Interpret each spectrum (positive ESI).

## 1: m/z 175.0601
85.029 100 C4H5O2+
91.055 5
97.029 7 C5H5O2+
105.070 6
115.039 7 C5H7O3+
119.086 12
127.039 5 C6H7O3+
133.101 10
Call: Composition C7H11O5+; not identified further. Confidence 1.00. Observed at 9.4 min.
Possible structures for C7H12O6 [M+H-H2O]+ (probability): CC(=O)OC1C(CO)OC(O)C1O: 24%; CC(=O)OC1C(O)OC(CO)C1O: 20%; CC(=O)OC1OC(CO)C(O)C1O: 6%; something else: 50%

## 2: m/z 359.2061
79.055 45 C6H7+
81.071 17 C6H9+
83.086 39 C6H11+
97.065 28 C6H9O+
97.102 47 C7H13+
107.086 21 C8H11+
111.081 9 C7H11O+
115.076 11 C6H11O2+
125.060 12 C7H9O2+
125.096 47 C8H13O+
143.070 100 C7H11O3+
143.107 13 C8H15O2+
161.081 30 C7H13O4+
189.112 10 C9H17O4+
199.133 12 C11H19O3+
217.107 10 C10H17O5+
245.138 23 C12H21O5+
359.207 53 precursor
Call: Composition C18H31O7+; not identified further. Confidence 0.94. Observed at 9.4 min.

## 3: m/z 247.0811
79.055 85 C6H7+
81.034 39 C5H5O+
81.071 87 C6H9+
83.086 32 C6H11+
91.055 75 C7H7+
93.070 100 C7H9+
95.050 44 C6H7O+
95.086 76 C7H11+
105.070 67 C8H9+
107.086 76 C8H11+
113.000 36
119.086 83
121.101 66
133.101 67
135.117 39
147.117 42
189.164 54
231.175 38
Call: Tentative composition C10H15O7+. Confidence 0.59. Observed at 9.6 min.

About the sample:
Source: Streptomyces clavuligerus
Mass spectrometer: Q Exactive
This injection: genotype: wild type; extract: PBS; medium: SY
Project: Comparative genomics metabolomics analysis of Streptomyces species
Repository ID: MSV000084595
